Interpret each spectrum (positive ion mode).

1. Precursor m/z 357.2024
strong, 50-100%: 309.1814 [C16H25N2O4+ (CH4O2 lost)]. medium, 15-50%: 150.0916 [C9H12NO+] / 182.1179 [C10H16NO2+] / 183.1495 [C10H19N2O+] / 210.1128 [C11H16NO3+] / 232.1449 / 339.1920 [C17H27N2O5+ (H2O lost)]. weak, 0-15%: 199.1079 [C9H15N2O3+] / 263.1760 [C15H23N2O2+ (C2H6O4 lost)] / 310.1847.
ID: Composition C17H29N2O6+; not identified further. Class: Carboxylic acids and derivatives. Confidence 0.98. Elutes at 1.2 min.

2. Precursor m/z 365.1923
strong, 50-100%: 245.1499 [C11H21N2O4+] / 281.1500 [C14H21N2O4+ (CH8O4 lost)]. medium, 15-50%: 128.1071 [C7H14NO+] / 132.1021 [C6H14NO2+] / 199.1443 [C10H19N2O2+] / 203.1393 [C9H19N2O3+]. weak, 0-15%: 157.1338 [C8H17N2O+] / 227.1394 [C11H19N2O3+] / 246.1535 / 329.1712 [C15H25N2O6+ (2 H2O lost)].
ID: C15H29N2O8+; most likely C15H28N2O8 as [M+H]+. No structure assigned. Confidence 0.90. Elutes at 1.3 min.

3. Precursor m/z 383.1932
strong, 50-100%: 156.0770 [C6H10N3O2+]. medium, 15-50%: 110.0714 [C5H8N3+] / 173.1287 [C8H17N2O2+]. weak, 0-15%: 174.1320 / 200.1282 [C10H18NO3+] / 201.1234 [C9H17N2O3+] / 269.1610 [C12H21N4O3+] / 322.1764 [C16H24N3O4+ (CH3NO2 lost)] / 340.1873 [C16H26N3O5+ (HNCO lost)] / 383.1934 [precursor].
ID: C17H27N4O6+; most likely C17H26N4O6 as [M+H]+. No structure assigned. Confidence 0.96. Elutes at 1.3 min.
Ranked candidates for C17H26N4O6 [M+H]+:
  CC(C)CC(NC(=O)CCCC(=O)O)C(=O)NC(Cc1cnc[nH]1)C(=O)O (in silico): 0.14
  not listed: 0.86

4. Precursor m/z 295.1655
strong, 50-100%: 182.0815 [C9H12NO3+]. medium, 15-50%: 120.0809 / 136.0759 [C8H10NO+] / 165.0549 [C9H9O3+] / 166.0865 [C9H12NO2+] / 295.1657 [precursor]. weak, 0-15%: 183.0848 / 231.1133 [C13H15N2O2+ (C2H8O2 lost)] / 259.0816 / 276.1446.
ID: C15H23N2O4+; most likely C15H22N2O4 as [M+H]+. No structure assigned. Class: Carboxylic acids and derivatives. Confidence 0.96. Elutes at 1.3 min.
Ranked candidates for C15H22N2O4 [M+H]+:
  H-Leu-Tyr-OH, CC(C)CC(N)C(=O)NC(Cc1ccc(O)cc1)C(=O)O: 0.08
  Ile-Tyr, CCC(C)C(N)C(=O)NC(Cc1ccc(O)cc1)C(=O)O: 0.07
  2-(6-aminohexanoylamino)-3-(4-hydroxyphenyl)propanoic acid, NCCCCCC(=O)NC(Cc1ccc(O)cc1)C(=O)O: 0.05
  not listed: 0.80

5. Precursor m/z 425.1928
strong, 50-100%: 389.1715 [C20H25N2O6+ (2 H2O lost)]. medium, 15-50%: 341.1531. weak, 0-15%: 136.0759 [C8H10NO+] / 196.0971 / 214.1077 / 249.1602 [C14H21N2O2+] / 263.1397 [C14H19N2O3+] / 371.1635 / 390.1747 / 407.1825 [C20H27N2O7+ (H2O lost)].
ID: C20H29N2O8+; most likely C20H28N2O8 as [M+H]+. No structure assigned. Class: Carboxylic acids and derivatives. Confidence 0.95. Elutes at 1.3 min.
Ranked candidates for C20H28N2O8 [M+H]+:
  O=C(O)C(Cc1ccccc1)NC(=O)C1CCCN1CC(=O)C(O)C(O)C(O)CO (in silico): 0.07
  O=C(O)C(Cc1ccccc1)NC(=O)C1CCCN1CC1(O)OC(CO)C(O)C1O (in silico): 0.06
  not listed: 0.87

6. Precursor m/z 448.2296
strong, 50-100%: 364.1872 [C18H26N3O5+ (CH8O4 lost)] / 412.2084 [C19H30N3O7+ (2 H2O lost)]. medium, 15-50%: 394.1979 [C19H28N3O6+ (3 H2O lost)] / 413.2119. weak, 0-15%: 129.1022 / 232.1183 [C10H18NO5+] / 286.1766 [C13H24N3O4+] / 309.1812 [C16H25N2O4+] / 365.1900 / 376.1877 [C19H26N3O5+ (H8O4 lost)].
ID: C19H34N3O9+; most likely C19H33N3O9 as [M+H]+. No structure assigned. Class: Carboxylic acids and derivatives. Confidence 0.96. Elutes at 1.4 min.

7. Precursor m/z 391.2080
strong, 50-100%: 307.1656 [C16H23N2O4+ (CH8O4 lost)] / 355.1868 [C17H27N2O6+ (2 H2O lost)]. medium, 15-50%: 229.1550 [C11H21N2O3+] / 230.1390 [C11H20NO4+] / 373.1973 [C17H29N2O7+ (H2O lost)]. weak, 0-15%: 116.0707 [C5H10NO2+] / 308.1689 / 337.1761 [C17H25N2O5+ (3 H2O lost)] / 356.1901 / 391.2080 [precursor].
ID: C17H31N2O8+; most likely C17H30N2O8 as [M+H]+. No structure assigned. Class: Carboxylic acids and derivatives. Confidence 0.97. Elutes at 1.4 min.
Ranked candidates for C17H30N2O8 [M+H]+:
  CC(C)CC(NCC(=O)C(O)C(O)C(O)CO)C(=O)N1CCCC1C(=O)O (in silico): 0.15
  not listed: 0.85

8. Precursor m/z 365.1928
strong, 50-100%: 203.1394 [C9H19N2O3+] / 245.1500 [C11H21N2O4+]. medium, 15-50%: 128.1072 [C7H14NO+] / 132.1021 [C6H14NO2+] / 199.1444 [C10H19N2O2+] / 281.1501 [C14H21N2O4+ (CH8O4 lost)]. weak, 0-15%: 129.1023 / 157.1339 [C8H17N2O+] / 181.1339 [C10H17N2O+] / 227.1396 [C11H19N2O3+].
ID: C15H29N2O8+; most likely C15H28N2O8 as [M+H]+. No structure assigned. Confidence 0.90. Elutes at 1.4 min.

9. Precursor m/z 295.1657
strong, 50-100%: 136.0759 [C8H10NO+]. medium, 15-50%: 182.0815 [C9H12NO3+]. weak, 0-15%: 120.0810 / 132.1021 [C6H14NO2+] / 137.0792 / 165.0549 [C9H9O3+] / 166.0865 [C9H12NO2+] / 249.1603 [C14H21N2O2+ (CH2O2 lost)] / 276.1448 / 295.1650 [precursor].
ID: C15H23N2O4+; most likely C15H22N2O4 as [M+H]+. No structure assigned. Class: Carboxylic acids and derivatives. Confidence 0.94. Elutes at 1.4 min.
Ranked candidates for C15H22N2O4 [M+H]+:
  H-Leu-Tyr-OH, CC(C)CC(N)C(=O)NC(Cc1ccc(O)cc1)C(=O)O: 0.08
  Ile-Tyr, CCC(C)C(N)C(=O)NC(Cc1ccc(O)cc1)C(=O)O: 0.07
  2-(6-aminohexanoylamino)-3-(4-hydroxyphenyl)propanoic acid, NCCCCCC(=O)NC(Cc1ccc(O)cc1)C(=O)O: 0.05
  not listed: 0.80

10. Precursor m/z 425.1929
strong, 50-100%: 389.1717 [C20H25N2O6+ (2 H2O lost)]. medium, 15-50%: 136.0759 [C8H10NO+] / 249.1601 [C14H21N2O2+] / 263.1401 [C14H19N2O3+] / 341.1533 / 371.1637. weak, 0-15%: 250.1635 / 261.1449 [C11H21N2O5+] / 390.1750 / 407.1827 [C20H27N2O7+ (H2O lost)].
ID: C20H29N2O8+; most likely C20H28N2O8 as [M+H]+. No structure assigned. Class: Carboxylic acids and derivatives. Confidence 0.91. Elutes at 1.4 min.
Ranked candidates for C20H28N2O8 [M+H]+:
  O=C(O)C(Cc1ccccc1)NC(=O)C1CCCN1CC(=O)C(O)C(O)C(O)CO (in silico): 0.07
  O=C(O)C(Cc1ccccc1)NC(=O)C1CCCN1CC1(O)OC(CO)C(O)C1O (in silico): 0.06
  not listed: 0.87

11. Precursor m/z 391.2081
strong, 50-100%: 307.1655 [C16H23N2O4+ (CH8O4 lost)] / 355.1867 [C17H27N2O6+ (2 H2O lost)]. medium, 15-50%: 229.1550 [C11H21N2O3+] / 230.1389 [C11H20NO4+] / 373.1972 [C17H29N2O7+ (H2O lost)]. weak, 0-15%: 116.0707 [C5H10NO2+] / 308.1689 / 337.1760 [C17H25N2O5+ (3 H2O lost)] / 356.1900 / 391.2081 [precursor].
ID: C17H31N2O8+; most likely C17H30N2O8 as [M+H]+. No structure assigned. Class: Carboxylic acids and derivatives. Confidence 0.97. Elutes at 1.4 min.
Ranked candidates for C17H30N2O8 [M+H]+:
  CC(C)CC(NCC(=O)C(O)C(O)C(O)CO)C(=O)N1CCCC1C(=O)O (in silico): 0.15
  not listed: 0.85

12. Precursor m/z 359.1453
strong, 50-100%: 184.0971 [C9H14NO3+] / 212.0920 [C10H14NO4+]. medium, 15-50%: 116.0708 [C5H10NO2+] / 129.1024 / 134.0449 [C4H8NO4+] / 183.1495 [C10H19N2O+] / 197.1287 [C10H17N2O2+] / 341.1349 [C15H21N2O7+ (H2O lost)]. weak, 0-15%: 211.1444 [C11H19N2O2+] / 323.1244 [C15H19N2O6+ (2 H2O lost)].
ID: C15H23N2O8+; most likely C15H22N2O8 as [M+H]+. No structure assigned. Class: Carboxylic acids and derivatives. Confidence 0.99. Elutes at 1.5 min.

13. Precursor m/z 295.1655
strong, 50-100%: 136.0759 [C8H10NO+]. medium, 15-50%: 120.0810 / 166.0865 [C9H12NO2+] / 182.0815 [C9H12NO3+] / 295.1653 [precursor]. weak, 0-15%: 165.0549 [C9H9O3+] / 249.1238 [C13H17N2O3+ (C2H6O lost)] / 249.1603 [C14H21N2O2+ (CH2O2 lost)] / 259.0816 / 276.1446.
ID: C15H23N2O4+; most likely C15H22N2O4 as [M+H]+. No structure assigned. Class: Carboxylic acids and derivatives. Confidence 0.93. Elutes at 1.5 min.
Ranked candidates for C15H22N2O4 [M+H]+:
  H-Leu-Tyr-OH, CC(C)CC(N)C(=O)NC(Cc1ccc(O)cc1)C(=O)O: 0.08
  Ile-Tyr, CCC(C)C(N)C(=O)NC(Cc1ccc(O)cc1)C(=O)O: 0.07
  2-(6-aminohexanoylamino)-3-(4-hydroxyphenyl)propanoic acid, NCCCCCC(=O)NC(Cc1ccc(O)cc1)C(=O)O: 0.05
  not listed: 0.80

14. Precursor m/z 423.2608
strong, 50-100%: 213.1236 [C10H17N2O3+]. medium, 15-50%: 136.0759 [C8H10NO+] / 249.1600 [C14H21N2O2+] / 339.1555. weak, 0-15%: 116.0707 [C5H10NO2+] / 129.1023 / 183.1494 [C10H19N2O+] / 211.1443 [C11H19N2O2+] / 214.1273 / 321.1449 [C16H21N2O5+].
ID: C21H35N4O5+; most likely C21H34N4O5 as [M+H]+. No structure assigned. Class: Polypeptides. Confidence 0.97. Elutes at 1.5 min.
Ranked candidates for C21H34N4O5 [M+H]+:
  CCC(C)C(NC(=O)C1CCCN1)C(=O)N1CCCC1C(=O)N1CCCC1C(=O)O (in silico): 0.07
  CC(C)CC(NC(=O)C1CCCN1)C(=O)N1CCCC1C(=O)N1CCCC1C(=O)O (in silico): 0.05
  not listed: 0.88

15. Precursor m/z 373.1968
strong, 50-100%: 129.1024. medium, 15-50%: 116.0707 [C5H10NO2+] / 147.1130 [C6H15N2O2+] / 199.1807 [C11H23N2O+] / 212.0920 [C10H14NO4+] / 230.1391 [C11H20NO4+] / 260.1972 / 307.1657 [C16H23N2O4+ (CH6O3 lost)] / 355.1866 [C17H27N2O6+ (H2O lost)]. weak, 0-15%: 242.1866.
ID: Composition C17H29N2O7+; not identified further. Class: Carboxylic acids and derivatives. Confidence 0.99. Elutes at 1.5 min.

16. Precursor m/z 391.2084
strong, 50-100%: 307.1656 [C16H23N2O4+ (CH8O4 lost)] / 355.1869 [C17H27N2O6+ (2 H2O lost)]. medium, 15-50%: 229.1550 [C11H21N2O3+] / 230.1390 [C11H20NO4+] / 373.1974 [C17H29N2O7+ (H2O lost)]. weak, 0-15%: 116.0707 [C5H10NO2+] / 164.1072 / 308.1690 / 337.1762 [C17H25N2O5+ (3 H2O lost)] / 356.1902.
ID: C17H31N2O8+; most likely C17H30N2O8 as [M+H]+. No structure assigned. Class: Carboxylic acids and derivatives. Confidence 0.97. Elutes at 1.5 min.
Ranked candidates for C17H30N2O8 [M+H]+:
  CC(C)CC(NCC(=O)C(O)C(O)C(O)CO)C(=O)N1CCCC1C(=O)O (in silico): 0.15
  not listed: 0.85

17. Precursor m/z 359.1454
strong, 50-100%: 184.0971 [C9H14NO3+] / 212.0920 [C10H14NO4+]. medium, 15-50%: 116.0708 [C5H10NO2+] / 129.1024 / 183.1495 [C10H19N2O+] / 211.1080 [C10H15N2O3+] / 313.1399 [C14H21N2O6+ (CH2O2 lost)] / 341.1348 [C15H21N2O7+ (H2O lost)]. weak, 0-15%: 102.0551 [C4H8NO2+] / 148.0607 [C5H10NO4+].
ID: C15H23N2O8+; most likely C15H22N2O8 as [M+H]+. No structure assigned. Class: Carboxylic acids and derivatives. Confidence 0.98. Elutes at 1.6 min.

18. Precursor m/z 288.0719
strong, 50-100%: 130.0501 [C5H8NO3+] / 156.0657 [C7H10NO3+] / 224.0557 [C10H10NO5+ (CH2O2 + H2O lost)]. medium, 15-50%: 113.0234 [C5H5O3+] / 148.0606 [C5H10NO4+] / 180.0657 [C9H10NO3+] / 242.0662 [C10H12NO6+ (CH2O2 lost)]. weak, 0-15%: 134.0602 [C8H8NO+] / 158.0450 [C6H8NO4+] / 178.0501 [C9H8NO3+].
ID: Composition C11H14NO8+; not identified further. Class: Carboxylic acids and derivatives. Confidence 1.00. Elutes at 1.6 min.

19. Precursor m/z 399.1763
strong, 50-100%: 166.0866 [C9H12NO2+] / 279.1344 [C14H19N2O4+] / 315.1344 [C17H19N2O4+ (CH8O4 lost)]. medium, 15-50%: 120.0810 / 233.1289 [C13H17N2O2+] / 237.1238 [C12H17N2O3+] / 261.1238 [C14H17N2O3+] / 286.1515 [C13H22N2O5+•]. weak, 0-15%: 208.0973 [C11H14NO3+] / 234.0401.
ID: C18H27N2O8+; most likely C18H26N2O8 as [M+H]+. No structure assigned. Class: Carboxylic acids and derivatives. Confidence 0.99. Elutes at 1.7 min.

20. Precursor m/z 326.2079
strong, 50-100%: 183.1494 [C10H19N2O+]. medium, 15-50%: 116.0708 [C5H10NO2+] / 211.1444 [C11H19N2O2+] / 229.1550 [C11H21N2O3+ (C5H7NO lost)] / 326.2078 [precursor]. weak, 0-15%: 118.0864 [C5H12NO2+] / 181.0974 [C9H13N2O2+] / 184.1528 / 209.0924 [C10H13N2O3+] / 209.1287 [C11H17N2O2+].
ID: C16H28N3O4+; most likely C16H27N3O4 as [M+H]+. No structure assigned. Confidence 0.96. Elutes at 1.7 min.
Ranked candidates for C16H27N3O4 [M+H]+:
  Pro-Ile-Pro, CCC(C)C(NC(=O)C1CCCN1)C(=O)N1CCCC1C(=O)O: 0.47
  Pro-Leu-Pro, CC(C)CC(NC(=O)C1CCCN1)C(=O)N1CCCC1C(=O)O: 0.14
  not listed: 0.39

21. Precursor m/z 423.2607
strong, 50-100%: 213.1236 [C10H17N2O3+]. medium, 15-50%: 239.1393 [C12H19N2O3+] / 243.1342 [C11H19N2O4+]. weak, 0-15%: 156.0770 [C6H10N3O2+] / 183.1494 [C10H19N2O+] / 197.1286 [C10H17N2O2+] / 211.1443 [C11H19N2O2+] / 221.1287 [C12H17N2O2+] / 267.1342 [C13H19N2O4+] / 285.1448 [C13H21N2O5+].
ID: C21H35N4O5+; most likely C21H34N4O5 as [M+H]+. No structure assigned. Class: Polypeptides. Confidence 1.00. Elutes at 1.7 min.

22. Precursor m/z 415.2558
strong, 50-100%: 171.1131 [C8H15N2O2+] / 197.1287 [C10H17N2O2+] / 199.1079 [C9H15N2O3+] / 217.1551 [C10H21N2O3+] / 298.1766 [C14H24N3O4+] / 314.2079 [C15H28N3O4+] / 415.2552 [precursor]. medium, 15-50%: 169.1338 [C9H17N2O+]. weak, 0-15%: 155.0817 [C7H11N2O2+] / 280.1661 [C14H22N3O3+].
ID: C19H35N4O6+; most likely C19H34N4O6 as [M+H]+. No structure assigned. Class: Polypeptides. Confidence 0.99. Elutes at 1.8 min.
Ranked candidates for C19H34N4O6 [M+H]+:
  CC(C)C(NC(=O)C(NC(=O)C1CCCN1C(=O)C(N)C(C)O)C(C)C)C(=O)O (in silico): 0.18
  not listed: 0.82

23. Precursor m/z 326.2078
strong, 50-100%: 183.1494 [C10H19N2O+]. medium, 15-50%: 116.0707 [C5H10NO2+] / 211.1443 [C11H19N2O2+]. weak, 0-15%: 136.0759 / 164.0708 / 184.1528 / 212.1479 / 229.1550 [C11H21N2O3+ (C5H7NO lost)] / 308.0769 / 326.2080 [precursor].
ID: C16H28N3O4+; most likely C16H27N3O4 as [M+H]+. No structure assigned. Confidence 0.98. Elutes at 1.9 min.
Ranked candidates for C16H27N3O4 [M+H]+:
  Pro-Ile-Pro, CCC(C)C(NC(=O)C1CCCN1)C(=O)N1CCCC1C(=O)O: 0.47
  Pro-Leu-Pro, CC(C)CC(NC(=O)C1CCCN1)C(=O)N1CCCC1C(=O)O: 0.14
  not listed: 0.39

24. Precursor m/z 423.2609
strong, 50-100%: 213.1236 [C10H17N2O3+]. weak, 0-15%: 110.0714 / 116.0708 [C5H10NO2+] / 129.1024 / 136.0759 [C8H10NO+] / 183.1495 [C10H19N2O+] / 211.1446 [C11H19N2O2+] / 214.1271 / 215.1393 / 249.1601 [C14H21N2O2+].
ID: C21H35N4O5+; most likely C21H34N4O5 as [M+H]+. No structure assigned. Class: Polypeptides. Confidence 0.98. Elutes at 1.9 min.
Ranked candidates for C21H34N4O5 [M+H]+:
  CCC(C)C(NC(=O)C1CCCN1)C(=O)N1CCCC1C(=O)N1CCCC1C(=O)O (in silico): 0.07
  CC(C)CC(NC(=O)C1CCCN1)C(=O)N1CCCC1C(=O)N1CCCC1C(=O)O (in silico): 0.05
  not listed: 0.88

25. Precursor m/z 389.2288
strong, 50-100%: 276.1670 / 323.1970 [C17H27N2O4+ (CH6O3 lost)]. medium, 15-50%: 164.1072 [C10H14NO+] / 196.1334 [C11H18NO2+] / 210.1127 [C11H16NO3+] / 230.1390 [C11H20NO4+] / 245.1863 [C12H25N2O3+] / 353.2076 [C18H29N2O5+ (2 H2O lost)] / 371.2180 [C18H31N2O6+ (H2O lost)]. weak, 0-15%: 241.1298.
ID: C18H33N2O7+; most likely C18H32N2O7 as [M+H]+. No structure assigned. Confidence 0.91. Elutes at 1.9 min.

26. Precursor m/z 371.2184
strong, 50-100%: 323.1970 [C17H27N2O4+ (CH4O2 lost)]. medium, 15-50%: 148.0606 [C5H10NO4+] / 164.1073 [C10H14NO+] / 196.1335 [C11H18NO2+] / 197.1287 [C10H17N2O2+] / 210.1127 [C11H16NO3+] / 212.1285 [C11H18NO3+] / 353.2075 [C18H29N2O5+ (H2O lost)] / 371.2190 [precursor]. weak, 0-15%: 129.1023.
ID: Best ion formula, uncertain: C18H31N2O6+. Confidence 0.56. Elutes at 1.9 min.

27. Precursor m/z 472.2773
strong, 50-100%: 167.0818 [C8H11N2O2+] / 185.0923 [C8H13N2O3+] / 280.1660 [C14H22N3O3+] / 298.1765 [C14H24N3O4+]. medium, 15-50%: 175.1080 [C7H15N2O3+] / 185.1650 [C10H21N2O+] / 213.1600 [C11H21N2O2+] / 369.2501 [C18H33N4O4+] / 397.2452 [C19H33N4O5+ (C2H5NO2 lost)]. weak, 0-15%: 175.1192 [C6H15N4O2+].
ID: C21H38N5O7+; most likely C21H37N5O7 as [M+H]+. No structure assigned. Confidence 0.96. Elutes at 1.9 min.

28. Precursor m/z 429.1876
strong, 50-100%: 116.0708 [C5H10NO2+] / 166.0865 [C9H12NO2+] / 267.1343 [C13H19N2O4+] / 291.1343 [C15H19N2O4+] / 309.1449 [C15H21N2O5+]. medium, 15-50%: 120.0809 / 245.1288 [C14H17N2O2+] / 249.1237 [C13H17N2O3+] / 345.1451 [C18H21N2O5+ (CH8O4 lost)] / 384.2131.
ID: C19H29N2O9+; most likely C19H28N2O9 as [M+H]+. No structure assigned. Confidence 0.93. Elutes at 1.9 min.

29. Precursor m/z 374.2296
strong, 50-100%: 129.1024 / 147.1130 [C6H15N2O2+] / 225.1237 [C11H17N2O3+] / 260.1973 [C12H26N3O3+] / 374.2290 [precursor]. medium, 15-50%: 130.0864 [C6H12NO2+] / 200.1283 [C10H18NO3+] / 242.1867 [C12H24N3O2+]. weak, 0-15%: 147.0765 [C5H11N2O3+] / 356.2185 [C17H30N3O5+ (H2O lost)].
ID: C17H32N3O6+; most likely C17H31N3O6 as [M+H]+. No structure assigned. Confidence 0.99. Elutes at 2.0 min.

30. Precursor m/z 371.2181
strong, 50-100%: 323.1970 [C17H27N2O4+ (CH4O2 lost)]. medium, 15-50%: 116.0708 [C5H10NO2+] / 129.1024 / 136.0759 [C8H10NO+] / 164.1073 [C10H14NO+] / 197.1651 [C11H21N2O+] / 210.1127 [C11H16NO3+] / 271.1406 [C13H21NO5+•] / 353.2069 [C18H29N2O5+ (H2O lost)] / 371.2133.
ID: Best ion formula, uncertain: C18H31N2O6+. Confidence 0.72. Elutes at 2.0 min.

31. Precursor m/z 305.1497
strong, 50-100%: 112.0758 [C6H10NO+]. medium, 15-50%: 208.0971 [C11H14NO3+ (C5H7NO lost)] / 305.1493 [precursor]. weak, 0-15%: 113.0791 / 146.0966 / 259.1446 [C15H19N2O2+ (CH2O2 lost)] / 287.1394 [C16H19N2O3+ (H2O lost)].
ID: Composition C16H21N2O4+; not identified further. Class: Carboxylic acids and derivatives. Possibly formed in the source. Confidence 0.98. Elutes at 2.1 min.

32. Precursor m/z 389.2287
strong, 50-100%: 323.1972 [C17H27N2O4+ (CH6O3 lost)] / 353.2078 [C18H29N2O5+ (2 H2O lost)]. medium, 15-50%: 196.1335 [C11H18NO2+] / 210.1129 [C11H16NO3+] / 212.1284 [C11H18NO3+] / 230.1391 [C11H20NO4+] / 245.1865 [C12H25N2O3+] / 371.2184 [C18H31N2O6+ (H2O lost)]. weak, 0-15%: 305.1865 [C17H25N2O3+ (CH8O4 lost)] / 324.2011.
ID: C18H33N2O7+; most likely C18H32N2O7 as [M+H]+. No structure assigned. Confidence 0.91. Elutes at 2.1 min.

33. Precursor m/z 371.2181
strong, 50-100%: 323.1971 [C17H27N2O4+ (CH4O2 lost)]. medium, 15-50%: 164.1073 [C10H14NO+] / 196.1335 [C11H18NO2+] / 210.1128 [C11H16NO3+] / 353.2077 [C18H29N2O5+ (H2O lost)]. weak, 0-15%: 212.1285 [C11H18NO3+] / 277.1916 [C16H25N2O2+ (C2H6O4 lost)] / 305.1865 [C17H25N2O3+ (CH6O3 lost)] / 324.2007 / 371.2175 [precursor].
ID: Composition C18H31N2O6+; not identified further. Class: Carboxylic acids and derivatives. Confidence 0.99. Elutes at 2.1 min.

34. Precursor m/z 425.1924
strong, 50-100%: 341.1501 [C19H21N2O4+ (CH8O4 lost)] / 389.1712 [C20H25N2O6+ (2 H2O lost)]. medium, 15-50%: 263.1394 [C14H19N2O3+]. weak, 0-15%: 116.0707 [C5H10NO2+] / 120.0809 / 264.1234 [C14H18NO4+] / 342.1535 / 371.1607 [C20H23N2O5+ (3 H2O lost)] / 390.1745 / 407.1818 [C20H27N2O7+ (H2O lost)].
ID: C20H29N2O8+; most likely C20H28N2O8 as [M+H]+. No structure assigned. Class: Carboxylic acids and derivatives. Confidence 0.98. Elutes at 2.1 min.
Ranked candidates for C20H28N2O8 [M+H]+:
  O=C(CNC(Cc1ccccc1)C(=O)N1CCCC1C(=O)O)C(O)C(O)C(O)CO (in silico): 0.16
  O=C(O)C1CCCN1C(=O)C(Cc1ccccc1)NCC1(O)OC(CO)C(O)C1O (in silico): 0.03
  not listed: 0.81

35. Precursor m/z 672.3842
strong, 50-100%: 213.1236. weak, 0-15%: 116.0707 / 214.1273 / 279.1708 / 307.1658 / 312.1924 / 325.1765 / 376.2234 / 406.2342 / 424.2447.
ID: Unassigned. Elutes at 2.2 min.

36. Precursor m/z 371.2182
strong, 50-100%: 323.1971 [C17H27N2O4+ (CH4O2 lost)]. medium, 15-50%: 132.1021 [C6H14NO2+] / 133.0861 [C6H13O3+] / 136.0759 [C8H10NO+] / 164.1073 [C10H14NO+] / 196.1334 [C11H18NO2+] / 210.1128 [C11H16NO3+] / 353.2074 [C18H29N2O5+ (H2O lost)]. weak, 0-15%: 212.1285 [C11H18NO3+] / 277.1918 [C16H25N2O2+ (C2H6O4 lost)].
ID: Best ion formula, uncertain: C18H31N2O6+. Confidence 0.75. Elutes at 2.2 min.

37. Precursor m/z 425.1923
strong, 50-100%: 341.1502 [C19H21N2O4+ (CH8O4 lost)] / 389.1714 [C20H25N2O6+ (2 H2O lost)]. medium, 15-50%: 263.1395 [C14H19N2O3+]. weak, 0-15%: 116.0708 [C5H10NO2+] / 213.1237 [C10H17N2O3+] / 264.1234 [C14H18NO4+] / 342.1535 / 371.1609 [C20H23N2O5+ (3 H2O lost)] / 390.1747 / 407.1821 [C20H27N2O7+ (H2O lost)].
ID: C20H29N2O8+; most likely C20H28N2O8 as [M+H]+. No structure assigned. Class: Carboxylic acids and derivatives. Confidence 0.98. Elutes at 2.2 min.
Ranked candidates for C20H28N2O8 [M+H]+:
  O=C(CNC(Cc1ccccc1)C(=O)N1CCCC1C(=O)O)C(O)C(O)C(O)CO (in silico): 0.16
  O=C(O)C1CCCN1C(=O)C(Cc1ccccc1)NCC1(O)OC(CO)C(O)C1O (in silico): 0.03
  not listed: 0.81

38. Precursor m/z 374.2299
strong, 50-100%: 225.1238 [C11H17N2O3+]. medium, 15-50%: 129.1024 / 132.1021 [C6H14NO2+] / 200.1283 [C10H18NO3+]. weak, 0-15%: 148.0607 [C5H10NO4+] / 213.1237 [C10H17N2O3+] / 243.1343 [C11H19N2O4+] / 261.1450 [C11H21N2O5+] / 356.2192 [C17H30N3O5+ (H2O lost)] / 374.2291 [precursor].
ID: C17H32N3O6+; most likely C17H31N3O6 as [M+H]+. No structure assigned. Confidence 0.95. Elutes at 2.2 min.

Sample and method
Mass spectrometer: Q Exactive
Preparation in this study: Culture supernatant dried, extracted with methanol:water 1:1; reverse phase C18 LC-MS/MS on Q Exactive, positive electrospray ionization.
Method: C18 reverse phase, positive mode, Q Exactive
Extract: methanol-water (1:1)
Run type: medium control
Title: Populus trees 153 microbial isolates
MassIVE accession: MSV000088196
